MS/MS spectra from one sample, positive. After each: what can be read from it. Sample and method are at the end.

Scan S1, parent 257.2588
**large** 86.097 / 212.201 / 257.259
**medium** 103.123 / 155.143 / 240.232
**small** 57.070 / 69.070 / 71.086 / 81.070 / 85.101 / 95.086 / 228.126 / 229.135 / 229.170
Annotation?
[M+H]+ of C15H32N2O; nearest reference CCCCCCCCCC(=O)NCCCCCN, or a close isomer. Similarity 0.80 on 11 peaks. Retention time: 263 s.
Peak formulas, by exact mass: 257.259 = C15H33N2O+ (precursor) | 240.232 = C15H30NO+ (loss of NH3) | 155.143 = C10H19O+ (loss of C5H14N2) | 103.123 = C5H15N2+ (loss of C10H18O) | 95.086 = C7H11+ (loss of C8H22N2O) | 86.097 = C5H12N+ (loss of C10H21NO) | 85.101 = C6H13+ (loss of C9H20N2O) | 81.070 = C6H9+ (loss of C9H24N2O) | 71.086 = C5H11+ (loss of C10H22N2O) | 69.070 = C5H9+ (loss of C10H24N2O) | 57.070 = C4H9+

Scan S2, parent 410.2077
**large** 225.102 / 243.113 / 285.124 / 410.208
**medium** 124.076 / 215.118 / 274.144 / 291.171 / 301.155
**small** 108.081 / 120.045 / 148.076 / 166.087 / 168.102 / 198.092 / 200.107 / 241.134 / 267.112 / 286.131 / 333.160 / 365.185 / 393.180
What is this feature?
Ion formula C23H28N3O4+; adduct and structure open. Confidence 0.99. Retention time: 263 s.
Peak formulas, by exact mass: 410.208 = C23H28N3O4+ (precursor) | 393.180 = C23H25N2O4+ (loss of NH3) | 301.155 = C17H21N2O3+ (loss of C6H7NO) | 291.171 = C16H23N2O3+ (loss of C7H5NO) | 285.124 = C16H17N2O3+ (loss of C7H11NO) | 274.144 = C16H20NO3+ (loss of C7H8N2O) | 243.113 = C14H15N2O2+ (loss of C9H13NO2) | 241.134 = C15H17N2O+ (loss of C8H11NO3) | 225.102 = C14H13N2O+ (loss of C9H15NO3) | 215.118 = C13H15N2O+ (loss of C10H13NO3) | 200.107 = C13H14NO+ | 168.102 = C9H14NO2+ | 148.076 = C9H10NO+ | 124.076 = C7H10NO+ | 120.045 = C7H6NO+

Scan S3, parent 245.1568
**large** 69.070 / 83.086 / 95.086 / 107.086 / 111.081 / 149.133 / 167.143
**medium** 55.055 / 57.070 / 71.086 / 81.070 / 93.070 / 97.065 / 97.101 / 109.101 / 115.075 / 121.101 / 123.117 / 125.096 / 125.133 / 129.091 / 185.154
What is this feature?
Ion formula C13H25O2S+; adduct and structure open. Confidence 0.98. Retention time: 264 s.
Peak formulas, by exact mass: 185.154 = C11H21O2+ (loss of C2H4S) | 167.143 = C11H19O+ (loss of C2H6OS) | 149.133 = C11H17+ (loss of C2H8O2S) | 129.091 = C7H13O2+ (loss of C6H12S) | 125.133 = C9H17+ (loss of C4H8O2S) | 125.096 = C8H13O+ (loss of C5H12OS) | 123.117 = C9H15+ (loss of C4H10O2S) | 121.101 = C9H13+ (loss of C4H12O2S) | 115.075 = C6H11O2+ (loss of C7H14S) | 111.081 = C7H11O+ (loss of C6H14OS) | 109.101 = C8H13+ (loss of C5H12O2S) | 107.086 = C8H11+ (loss of C5H14O2S) | 97.101 = C7H13+ (loss of C6H12O2S) | 97.065 = C6H9O+ (loss of C7H16OS) | 95.086 = C7H11+ (loss of C6H14O2S) | 93.070 = C7H9+ (loss of C6H16O2S) | 83.086 = C6H11+ (loss of C7H14O2S) | 81.070 = C6H9+ (loss of C7H16O2S) | 71.086 = C5H11+ (loss of C8H14O2S) | 69.070 = C5H9+ (loss of C8H16O2S) | 57.070 = C4H9+ (loss of C9H16O2S) | 55.055 = C4H7+ (loss of C9H18O2S)

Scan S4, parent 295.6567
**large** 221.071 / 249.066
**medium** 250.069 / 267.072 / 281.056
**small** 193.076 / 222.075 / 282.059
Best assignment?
Unassigned. Retention time: 265 s.

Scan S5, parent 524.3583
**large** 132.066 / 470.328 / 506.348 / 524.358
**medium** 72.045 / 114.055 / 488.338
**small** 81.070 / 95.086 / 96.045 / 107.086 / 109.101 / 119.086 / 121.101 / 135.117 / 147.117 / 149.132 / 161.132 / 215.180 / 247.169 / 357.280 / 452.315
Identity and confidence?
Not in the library, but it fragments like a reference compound (CC(CCC(=O)O)C1CCC2C3C(O)CC4CC(NC(C=O)C(O)C(O)C(O)CO)CCC4(C)C3CCC12C) offset by -30.0106 = -CH2O. Formula C29H49NO7, [M+H]+. The scaffold is a hypothesis. Retention time: 269 s.
Peak formulas, by exact mass: 524.358 = C29H50NO7+ (precursor) | 506.348 = C29H48NO6+ (loss of H2O) | 488.338 = C29H46NO5+ (loss of 2 H2O) | 247.169 = C16H23O2+ | 215.180 = C16H23+ | 161.132 = C12H17+ | 149.132 = C11H17+ | 147.117 = C11H15+ | 135.117 = C10H15+ | 132.066 = C5H10NO3+ | 121.101 = C9H13+ | 119.086 = C9H11+ | 114.055 = C5H8NO2+ | 109.101 = C8H13+ | 107.086 = C8H11+ | 96.045 = C5H6NO+ | 95.086 = C7H11+ | 81.070 = C6H9+ | 72.045 = C3H6NO+

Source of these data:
Source given for the study: environmental samples
Instrument: Q Exactive
Preparation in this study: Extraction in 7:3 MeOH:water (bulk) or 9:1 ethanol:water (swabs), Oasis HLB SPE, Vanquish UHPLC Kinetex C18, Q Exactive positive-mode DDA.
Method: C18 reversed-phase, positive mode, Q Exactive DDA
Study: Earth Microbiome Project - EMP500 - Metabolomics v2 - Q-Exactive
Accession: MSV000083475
